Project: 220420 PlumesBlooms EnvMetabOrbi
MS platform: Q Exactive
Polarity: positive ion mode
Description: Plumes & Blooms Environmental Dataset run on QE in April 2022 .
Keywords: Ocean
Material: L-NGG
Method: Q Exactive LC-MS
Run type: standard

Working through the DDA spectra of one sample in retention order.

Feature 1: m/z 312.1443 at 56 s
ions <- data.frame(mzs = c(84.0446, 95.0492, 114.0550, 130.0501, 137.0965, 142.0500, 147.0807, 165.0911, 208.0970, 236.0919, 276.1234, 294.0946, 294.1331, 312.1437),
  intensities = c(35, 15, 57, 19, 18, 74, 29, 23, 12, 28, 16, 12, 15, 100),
  assignment = c("C4H6NO+", "C6H7O+", "C5H8NO2+", NA, "C9H13O+", NA, "C10H11O+", "C10H13O2+", "C11H14NO3+", "C12H14NO4+ (loss of C3H8O2)", "C15H18NO4+ (loss of 2 H2O)", NA, "C15H20NO5+ (loss of H2O)", "C15H22NO6+ precursor"))
Assignment: The ion is C15H22NO6+. Confidence 1.00.

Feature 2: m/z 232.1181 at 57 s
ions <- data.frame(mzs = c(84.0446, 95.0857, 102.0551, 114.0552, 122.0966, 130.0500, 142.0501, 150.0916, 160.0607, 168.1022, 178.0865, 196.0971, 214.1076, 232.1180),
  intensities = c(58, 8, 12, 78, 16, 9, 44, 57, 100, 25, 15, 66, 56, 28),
  assignment = c("C4H6NO+", "C7H11+", "C4H8NO2+", "C5H8NO2+", "C8H12N+", NA, NA, "C9H12NO+ (loss of CH6O4)", "C6H10NO4+ (loss of C4H8O)", "C9H14NO2+ (loss of CH2O2 + H2O)", "C10H12NO2+ (loss of 3 H2O)", "C10H14NO3+ (loss of 2 H2O)", "C10H16NO4+ (loss of H2O)", "C10H18NO5+ precursor"))
Assignment: C10H18NO5+; most likely C10H17NO5 as [M+H]+. No structure assigned. Likely class: Carboxylic acids and derivatives. Confidence 0.99.

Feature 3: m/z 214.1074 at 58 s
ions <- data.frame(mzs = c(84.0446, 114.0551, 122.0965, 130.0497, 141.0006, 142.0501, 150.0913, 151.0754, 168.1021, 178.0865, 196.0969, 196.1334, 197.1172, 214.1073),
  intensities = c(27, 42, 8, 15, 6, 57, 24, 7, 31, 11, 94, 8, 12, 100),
  assignment = c("C4H6NO+", "C5H8NO2+", "C8H12N+ (loss of C2H4O4)", NA, NA, NA, "C9H12NO+ (loss of CH2O2 + H2O)", "C9H11O2+ (loss of CH5NO2)", "C9H14NO2+ (loss of CH2O2)", "C10H12NO2+ (loss of 2 H2O)", "C10H14NO3+ (loss of H2O)", NA, NA, "C10H16NO4+ precursor"))
Assignment: The ion is C10H16NO4+. Likely class: Carboxylic acids and derivatives. Confidence 1.00. May be an in-source fragment of 2.

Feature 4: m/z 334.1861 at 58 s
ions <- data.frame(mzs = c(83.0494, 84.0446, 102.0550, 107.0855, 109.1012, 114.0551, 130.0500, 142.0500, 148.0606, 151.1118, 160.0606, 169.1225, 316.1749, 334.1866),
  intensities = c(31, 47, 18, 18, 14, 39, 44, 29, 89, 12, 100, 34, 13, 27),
  assignment = c("C5H7O+", "C4H6NO+", "C4H8NO2+", "C8H11+", "C8H13+", "C5H8NO2+", NA, NA, "C5H10NO4+", "C10H15O+", "C6H10NO4+", "C10H17O2+", "C15H26NO6+ (loss of H2O)", "C15H28NO7+ precursor"))
Assignment: C15H28NO7+; most likely C15H27NO7 as [M+H]+. No structure assigned. Likely class: Carboxylic acids and derivatives. Confidence 0.92.

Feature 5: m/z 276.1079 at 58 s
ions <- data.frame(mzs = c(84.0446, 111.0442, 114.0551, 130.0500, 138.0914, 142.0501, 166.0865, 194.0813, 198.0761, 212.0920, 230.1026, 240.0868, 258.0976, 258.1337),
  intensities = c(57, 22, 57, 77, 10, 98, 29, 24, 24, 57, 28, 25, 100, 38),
  assignment = c("C4H6NO+", "C6H7O2+", "C5H8NO2+", NA, "C8H12NO+", NA, "C9H12NO2+", "C10H12NO3+ (loss of CH6O4)", "C9H12NO4+ (loss of C2H6O3)", "C10H14NO4+ (loss of CH2O2 + H2O)", "C10H16NO5+ (loss of CH2O2)", "C11H14NO5+ (loss of 2 H2O)", "C11H16NO6+ (loss of H2O)", NA))
Assignment: The ion is C11H18NO7+. Likely class: Carboxylic acids and derivatives. Confidence 0.99.

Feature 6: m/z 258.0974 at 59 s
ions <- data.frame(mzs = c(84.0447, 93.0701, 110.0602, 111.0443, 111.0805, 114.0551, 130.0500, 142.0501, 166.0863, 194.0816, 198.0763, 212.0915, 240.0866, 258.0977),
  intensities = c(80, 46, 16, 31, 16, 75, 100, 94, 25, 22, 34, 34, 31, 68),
  assignment = c("C4H6NO+", "C7H9+", "C6H8NO+", "C6H7O2+", "C7H11O+", "C5H8NO2+", NA, NA, "C9H12NO2+ (loss of C2H4O4)", "C10H12NO3+ (loss of CH2O2 + H2O)", "C9H12NO4+ (loss of C2H4O2)", "C10H14NO4+ (loss of CH2O2)", "C11H14NO5+ (loss of H2O)", "C11H16NO6+ precursor"))
Assignment: The ion is C11H16NO6+. Likely class: Carboxylic acids and derivatives. Confidence 1.00. May be an in-source fragment of 5.

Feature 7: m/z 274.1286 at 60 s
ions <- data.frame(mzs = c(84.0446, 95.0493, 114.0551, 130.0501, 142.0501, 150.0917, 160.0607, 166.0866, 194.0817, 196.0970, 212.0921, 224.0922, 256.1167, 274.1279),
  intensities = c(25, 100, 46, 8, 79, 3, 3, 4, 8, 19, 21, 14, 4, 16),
  assignment = c("C4H6NO+", "C6H7O+", "C5H8NO2+", NA, NA, NA, NA, NA, "C10H12NO3+ (loss of C2H8O3)", "C10H14NO3+ (loss of C2H6O3)", "C10H14NO4+ (loss of C2H6O2)", "C11H14NO4+ (loss of CH6O2)", NA, "C12H20NO6+ precursor"))
Assignment: C12H20NO6+; most likely C12H19NO6 as [M+H]+. No structure assigned. Confidence 0.83.

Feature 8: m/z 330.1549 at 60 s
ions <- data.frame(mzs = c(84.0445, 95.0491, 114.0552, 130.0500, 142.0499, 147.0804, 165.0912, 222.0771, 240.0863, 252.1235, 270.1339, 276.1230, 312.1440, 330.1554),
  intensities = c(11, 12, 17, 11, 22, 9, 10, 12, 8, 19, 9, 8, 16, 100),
  assignment = c("C4H6NO+", "C6H7O+", "C5H8NO2+", NA, NA, "C10H11O+", "C10H13O2+", NA, "C11H14NO5+ (loss of C4H10O2)", "C13H18NO4+ (loss of C2H6O3)", "C13H20NO5+ (loss of C2H4O2)", "C15H18NO4+ (loss of 3 H2O)", "C15H22NO6+ (loss of H2O)", "C15H24NO7+ precursor"))
Assignment: The ion is C15H24NO7+. Confidence 0.98.

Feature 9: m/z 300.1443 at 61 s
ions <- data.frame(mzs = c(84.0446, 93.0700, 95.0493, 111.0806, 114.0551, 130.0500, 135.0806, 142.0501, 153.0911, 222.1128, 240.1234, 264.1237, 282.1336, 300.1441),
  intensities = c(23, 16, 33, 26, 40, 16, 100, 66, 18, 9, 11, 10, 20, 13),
  assignment = c("C4H6NO+", "C7H9+", "C6H7O+", "C7H11O+", "C5H8NO2+", NA, "C9H11O+", NA, "C9H13O2+", "C12H16NO3+ (loss of C2H6O3)", "C12H18NO4+ (loss of C2H4O2)", "C14H18NO4+ (loss of 2 H2O)", "C14H20NO5+ (loss of H2O)", "C14H22NO6+ precursor"))
Assignment: The ion is C14H22NO6+. Likely class: Carboxylic acids and derivatives. Confidence 1.00.

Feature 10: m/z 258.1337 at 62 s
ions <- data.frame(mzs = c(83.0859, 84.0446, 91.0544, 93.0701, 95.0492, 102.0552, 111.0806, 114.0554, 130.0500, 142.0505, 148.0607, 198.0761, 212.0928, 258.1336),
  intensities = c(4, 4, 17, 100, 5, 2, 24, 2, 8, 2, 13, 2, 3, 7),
  assignment = c("C6H11+", "C4H6NO+", "C7H7+", "C7H9+", "C6H7O+", NA, "C7H11O+", NA, NA, NA, "C5H10NO4+", NA, NA, "C12H20NO5+ precursor"))
Assignment: The ion is C12H20NO5+. Likely class: Carboxylic acids and derivatives. Confidence 1.00.

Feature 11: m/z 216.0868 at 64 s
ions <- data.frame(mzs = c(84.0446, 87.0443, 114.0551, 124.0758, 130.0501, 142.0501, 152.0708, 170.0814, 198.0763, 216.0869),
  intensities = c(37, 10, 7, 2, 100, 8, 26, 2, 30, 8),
  assignment = c("C4H6NO+", "C4H7O2+", "C5H8NO2+", NA, NA, NA, "C8H10NO2+ (loss of CH2O2 + H2O)", NA, "C9H12NO4+ (loss of H2O)", "C9H14NO5+ precursor"))
Assignment: C9H14NO5+; most likely C9H13NO5 as [M+H]+. No structure assigned. Likely class: Carboxylic acids and derivatives. Confidence 0.73.

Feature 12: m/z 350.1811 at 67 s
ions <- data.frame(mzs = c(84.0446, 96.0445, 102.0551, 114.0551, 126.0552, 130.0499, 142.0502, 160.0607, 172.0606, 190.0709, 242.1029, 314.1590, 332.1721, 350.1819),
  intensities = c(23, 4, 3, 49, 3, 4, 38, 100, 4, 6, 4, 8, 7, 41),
  assignment = c("C4H6NO+", NA, NA, "C5H8NO2+", NA, NA, NA, "C6H10NO4+", NA, "C7H12NO5+", NA, NA, "C15H26NO7+ (loss of H2O)", "C15H28NO8+ precursor"))
Assignment: C15H28NO8+; most likely C15H27NO8 as [M+H]+. No structure assigned. Likely class: Carboxylic acids and derivatives. Confidence 0.95.

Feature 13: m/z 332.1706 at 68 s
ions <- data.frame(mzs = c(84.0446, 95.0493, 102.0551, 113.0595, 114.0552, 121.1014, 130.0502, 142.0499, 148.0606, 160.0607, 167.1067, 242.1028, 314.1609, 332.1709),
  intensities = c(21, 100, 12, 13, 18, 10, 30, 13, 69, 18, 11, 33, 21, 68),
  assignment = c("C4H6NO+", "C6H7O+", "C4H8NO2+", "C6H9O2+", "C5H8NO2+", "C9H13+", NA, NA, "C5H10NO4+", "C6H10NO4+", "C10H15O2+", "C11H16NO5+ (loss of C4H10O2)", "C15H24NO6+ (loss of H2O)", "C15H26NO7+ precursor"))
Assignment: The ion is C15H26NO7+. Likely class: Carboxylic acids and derivatives. Confidence 1.00.

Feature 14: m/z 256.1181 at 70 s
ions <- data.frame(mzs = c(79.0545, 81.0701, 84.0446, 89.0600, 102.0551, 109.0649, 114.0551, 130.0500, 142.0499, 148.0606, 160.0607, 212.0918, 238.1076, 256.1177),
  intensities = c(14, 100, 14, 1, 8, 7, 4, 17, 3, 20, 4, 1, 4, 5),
  assignment = c("C6H7+", "C6H9+", "C4H6NO+", NA, "C4H8NO2+", "C7H9O+", "C5H8NO2+", NA, NA, "C5H10NO4+", "C6H10NO4+ (loss of C6H8O)", NA, "C12H16NO4+ (loss of H2O)", "C12H18NO5+ precursor"))
Assignment: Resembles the [M+H]+ spectrum of a known compound (CCCC=CC(=O)NC(CCC(=O)O)C(=O)O, m/z 244.1179); the precursor differs by +C. That gives C12H17NO5 ([M+H]+). Treat the relationship as a lead only.

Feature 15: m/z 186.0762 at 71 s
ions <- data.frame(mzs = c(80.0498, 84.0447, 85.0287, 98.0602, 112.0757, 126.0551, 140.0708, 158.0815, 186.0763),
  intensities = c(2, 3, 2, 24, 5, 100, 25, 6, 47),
  assignment = c(NA, NA, NA, "C5H8NO+ (loss of C3H4O3)", "C6H10NO+ (loss of C2H2O3)", "C6H8NO2+ (loss of C2H4O2)", "C7H10NO2+ (loss of CH2O2)", "C7H12NO3+ (loss of CO)", "C8H12NO4+ precursor"))
Assignment: The ion is C8H12NO4+. Confidence 1.00.
Structure candidates for C8H13NO5 [M+H-H2O]+, most likely first: 2-(2-oxopropylamino)pentanedioic acid, CC(=O)CNC(CCC(=O)O)C(=O)O: 34% | not listed: 66%

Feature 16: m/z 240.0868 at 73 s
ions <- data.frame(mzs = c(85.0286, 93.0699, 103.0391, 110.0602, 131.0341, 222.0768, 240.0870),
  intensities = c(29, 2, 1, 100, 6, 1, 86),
  assignment = c("C4H5O2+", NA, NA, "C6H8NO+", "C5H7O4+", NA, "C11H14NO5+ precursor"))
Assignment: The ion is C11H14NO5+. Confidence 1.00.

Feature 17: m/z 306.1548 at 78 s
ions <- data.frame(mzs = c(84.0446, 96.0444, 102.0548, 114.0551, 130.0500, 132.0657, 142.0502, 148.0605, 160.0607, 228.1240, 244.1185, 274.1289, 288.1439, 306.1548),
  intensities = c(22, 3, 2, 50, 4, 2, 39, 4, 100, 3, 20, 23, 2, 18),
  assignment = c("C4H6NO+", NA, NA, "C5H8NO2+", NA, NA, NA, "C5H10NO4+", "C6H10NO4+", NA, "C11H18NO5+ (loss of C2H6O2)", "C12H20NO6+ (loss of CH4O)", NA, "C13H24NO7+ precursor"))
Assignment: C13H24NO7+; most likely C13H23NO7 as [M+H]+. No structure assigned. Likely class: Carboxylic acids and derivatives. Confidence 0.98.

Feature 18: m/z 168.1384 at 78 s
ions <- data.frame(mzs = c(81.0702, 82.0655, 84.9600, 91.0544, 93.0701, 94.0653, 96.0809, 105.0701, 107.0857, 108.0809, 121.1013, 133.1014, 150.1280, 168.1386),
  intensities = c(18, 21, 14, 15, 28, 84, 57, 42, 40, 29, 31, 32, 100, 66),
  assignment = c("C6H9+ (loss of C4H9NO)", "C5H8N+ (loss of C5H10O)", NA, "C7H7+ (loss of C3H11NO)", "C7H9+ (loss of C3H9NO)", "C6H8N+ (loss of C4H10O)", "C6H10N+ (loss of C4H8O)", "C8H9+ (loss of C2H9NO)", "C8H11+ (loss of C2H7NO)", "C7H10N+ (loss of C3H8O)", "C9H13+ (loss of CH5NO)", "C10H13+ (loss of H2O + NH3)", "C10H16N+ (loss of H2O)", "C10H18NO+ precursor"))
Assignment: The ion is C10H18NO+. Confidence 0.99.

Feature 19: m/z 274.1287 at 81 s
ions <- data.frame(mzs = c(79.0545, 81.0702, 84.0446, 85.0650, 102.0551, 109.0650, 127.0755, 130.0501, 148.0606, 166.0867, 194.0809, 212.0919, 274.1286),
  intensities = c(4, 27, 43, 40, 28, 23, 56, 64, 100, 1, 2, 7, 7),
  assignment = c("C6H7+", "C6H9+", "C4H6NO+", "C5H9O+", "C4H8NO2+", "C7H9O+", "C7H11O2+", NA, "C5H10NO4+", NA, NA, "C10H14NO4+ (loss of C2H6O2)", "C12H20NO6+ precursor"))
Assignment: The ion is C12H20NO6+. Likely class: Carboxylic acids and derivatives. Confidence 1.00.

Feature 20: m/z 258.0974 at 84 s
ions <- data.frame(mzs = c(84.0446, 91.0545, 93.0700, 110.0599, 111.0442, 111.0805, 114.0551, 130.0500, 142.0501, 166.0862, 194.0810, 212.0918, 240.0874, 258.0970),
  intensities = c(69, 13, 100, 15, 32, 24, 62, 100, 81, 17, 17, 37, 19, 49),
  assignment = c("C4H6NO+", "C7H7+", "C7H9+", "C6H8NO+", "C6H7O2+", "C7H11O+", "C5H8NO2+", NA, NA, "C9H12NO2+ (loss of C2H4O4)", "C10H12NO3+ (loss of CH2O2 + H2O)", "C10H14NO4+ (loss of CH2O2)", "C11H14NO5+ (loss of H2O)", "C11H16NO6+ precursor"))
Assignment: C11H16NO6+; most likely C11H15NO6 as [M+H]+. No structure assigned. Likely class: Carboxylic acids and derivatives. Confidence 0.86.

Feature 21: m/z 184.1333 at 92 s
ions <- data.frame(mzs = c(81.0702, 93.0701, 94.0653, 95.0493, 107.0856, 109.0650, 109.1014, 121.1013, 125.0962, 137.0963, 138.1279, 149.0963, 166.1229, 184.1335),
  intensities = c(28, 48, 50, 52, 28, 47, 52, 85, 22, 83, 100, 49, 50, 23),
  assignment = c("C6H9+", "C7H9+ (loss of C3H9NO2)", "C6H8N+ (loss of C4H10O2)", "C6H7O+ (loss of C4H11NO)", "C8H11+ (loss of C2H7NO2)", "C7H9O+ (loss of C3H9NO)", "C8H13+ (loss of C2H5NO2)", "C9H13+ (loss of CH5NO2)", "C8H13O+ (loss of C2H5NO)", "C9H13O+ (loss of CH5NO)", "C9H16N+ (loss of CH2O2)", "C10H13O+ (loss of H2O + NH3)", "C10H16NO+ (loss of H2O)", "C10H18NO2+ precursor"))
Assignment: The ion is C10H18NO2+. Confidence 0.99.

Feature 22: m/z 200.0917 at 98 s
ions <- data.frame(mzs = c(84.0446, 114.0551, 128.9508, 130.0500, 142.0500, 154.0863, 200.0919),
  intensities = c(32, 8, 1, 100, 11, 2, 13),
  assignment = c("C4H6NO+", "C5H8NO2+ (loss of C4H6O2)", NA, NA, NA, NA, "C9H14NO4+ precursor"))
Assignment: The ion is C9H14NO4+. Likely class: Carboxylic acids and derivatives. Confidence 0.99.
Structure candidates for C9H13NO4 [M+H]+, most likely first: 5-oxo-1-(3-oxobutyl)pyrrolidine-2-carboxylic acid, CC(=O)CCN1C(=O)CCC1C(=O)O: 24% | 1-butanoyl-5-oxopyrrolidine-2-carboxylic acid, CCCC(=O)N1C(=O)CCC1C(=O)O: 4% | O=C1CCC(C(=O)OCC=CCO)N1 (in silico): 3% | not listed: 69%

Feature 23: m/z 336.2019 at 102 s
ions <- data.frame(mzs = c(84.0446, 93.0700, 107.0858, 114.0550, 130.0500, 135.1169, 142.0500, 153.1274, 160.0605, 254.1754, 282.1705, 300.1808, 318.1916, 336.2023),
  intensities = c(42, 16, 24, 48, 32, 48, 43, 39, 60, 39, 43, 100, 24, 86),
  assignment = c("C4H6NO+", "C7H9+", "C8H11+", "C5H8NO2+", NA, "C10H15+", NA, "C10H17O+", "C6H10NO4+", "C14H24NO3+ (loss of CH6O4)", "C15H24NO4+ (loss of 3 H2O)", "C15H26NO5+ (loss of 2 H2O)", "C15H28NO6+ (loss of H2O)", "C15H30NO7+ precursor"))
Assignment: C15H30NO7+; most likely C15H29NO7 as [M+H]+. No structure assigned. Likely class: Carboxylic acids and derivatives. Confidence 0.99.

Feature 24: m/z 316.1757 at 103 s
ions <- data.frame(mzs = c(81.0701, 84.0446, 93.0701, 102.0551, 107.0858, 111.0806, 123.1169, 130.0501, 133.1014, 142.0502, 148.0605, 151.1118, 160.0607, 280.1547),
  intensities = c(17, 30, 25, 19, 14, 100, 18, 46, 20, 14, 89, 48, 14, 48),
  assignment = c("C6H9+", "C4H6NO+", "C7H9+", "C4H8NO2+", "C8H11+", "C7H11O+", "C9H15+", NA, "C10H13+", NA, "C5H10NO4+", "C10H15O+", "C6H10NO4+", "C15H22NO4+ (loss of 2 H2O)"))
Assignment: C15H26NO6+; most likely C15H25NO6 as [M+H]+. No structure assigned. Likely class: Carboxylic acids and derivatives. Confidence 0.79.

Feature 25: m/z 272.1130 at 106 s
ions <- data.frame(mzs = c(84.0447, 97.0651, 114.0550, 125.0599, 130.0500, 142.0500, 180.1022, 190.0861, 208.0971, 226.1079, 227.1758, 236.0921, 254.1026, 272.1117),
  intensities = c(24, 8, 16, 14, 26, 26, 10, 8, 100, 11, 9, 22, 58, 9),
  assignment = c("C4H6NO+", "C6H9O+", "C5H8NO2+", "C7H9O2+", NA, NA, "C10H14NO2+ (loss of C2H4O4)", "C11H12NO2+ (loss of CH6O4)", "C11H14NO3+ (loss of CH2O2 + H2O)", "C11H16NO4+ (loss of CH2O2)", NA, "C12H14NO4+ (loss of 2 H2O)", "C12H16NO5+ (loss of H2O)", "C12H18NO6+ precursor"))
Assignment: The ion is C12H18NO6+. Likely class: Carboxylic acids and derivatives. Confidence 1.00.

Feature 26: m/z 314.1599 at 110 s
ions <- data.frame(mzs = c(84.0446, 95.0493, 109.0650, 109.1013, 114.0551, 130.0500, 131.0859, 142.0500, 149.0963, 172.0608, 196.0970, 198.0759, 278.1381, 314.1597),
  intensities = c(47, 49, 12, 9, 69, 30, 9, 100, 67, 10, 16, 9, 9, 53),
  assignment = c("C4H6NO+", "C6H7O+", "C7H9O+", "C8H13+", "C5H8NO2+", NA, "C10H11+", NA, "C10H13O+", "C7H10NO4+", "C10H14NO3+", "C9H12NO4+", "C15H20NO4+ (loss of 2 H2O)", "C15H24NO6+ precursor"))
Assignment: The ion is C15H24NO6+. Confidence 1.00.

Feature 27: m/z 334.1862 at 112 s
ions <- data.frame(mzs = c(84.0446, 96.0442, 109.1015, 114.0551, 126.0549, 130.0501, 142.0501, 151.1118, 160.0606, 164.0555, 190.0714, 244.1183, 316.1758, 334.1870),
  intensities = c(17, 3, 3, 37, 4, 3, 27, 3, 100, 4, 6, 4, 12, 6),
  assignment = c("C4H6NO+", NA, NA, "C5H8NO2+", NA, NA, NA, NA, "C6H10NO4+", NA, "C7H12NO5+", NA, "C15H26NO6+ (loss of H2O)", "C15H28NO7+ precursor"))
Assignment: C15H28NO7+; most likely C15H27NO7 as [M+H]+. No structure assigned. Likely class: Carboxylic acids and derivatives. Confidence 0.96.

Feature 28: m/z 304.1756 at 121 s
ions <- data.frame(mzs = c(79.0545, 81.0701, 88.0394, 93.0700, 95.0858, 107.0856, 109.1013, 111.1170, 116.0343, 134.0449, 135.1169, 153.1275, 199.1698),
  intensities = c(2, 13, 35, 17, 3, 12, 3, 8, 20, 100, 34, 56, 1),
  assignment = c(NA, "C6H9+", "C3H6NO2+", "C7H9+", NA, "C8H11+", NA, "C8H15+", "C4H6NO3+", "C4H8NO4+", "C10H15+", "C10H17O+", NA))
Assignment: C14H26NO6+; most likely C14H25NO6 as [M+H]+. No structure assigned. Likely class: Carboxylic acids and derivatives. Confidence 0.94.
Structure candidates for C14H25NO6 [M+H]+, most likely first: 3-hydroxydecanoyl aspartic acid, CCCCCCCC(O)CC(=O)NC(CC(=O)O)C(=O)O (in silico): 15% | not listed: 85%

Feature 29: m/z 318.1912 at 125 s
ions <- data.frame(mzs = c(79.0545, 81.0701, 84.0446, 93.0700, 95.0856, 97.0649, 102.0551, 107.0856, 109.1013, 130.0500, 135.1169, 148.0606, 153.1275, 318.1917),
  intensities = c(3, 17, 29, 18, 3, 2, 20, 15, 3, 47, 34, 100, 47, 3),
  assignment = c(NA, "C6H9+", "C4H6NO+", "C7H9+", NA, NA, "C4H8NO2+", "C8H11+", NA, NA, "C10H15+", "C5H10NO4+", "C10H17O+", "C15H28NO6+ precursor"))
Assignment: The ion is C15H28NO6+. Likely class: Carboxylic acids and derivatives. Confidence 1.00.

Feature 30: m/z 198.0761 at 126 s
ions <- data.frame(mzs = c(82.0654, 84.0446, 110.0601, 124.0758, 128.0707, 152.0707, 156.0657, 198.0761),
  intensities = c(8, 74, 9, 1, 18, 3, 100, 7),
  assignment = c("C5H8N+", "C4H6NO+", "C6H8NO+ (loss of C3H4O3)", NA, "C6H10NO2+ (loss of C3H2O2)", NA, "C7H10NO3+ (loss of C2H2O)", "C9H12NO4+ precursor"))
Assignment: The ion is C9H12NO4+. Confidence 1.00.
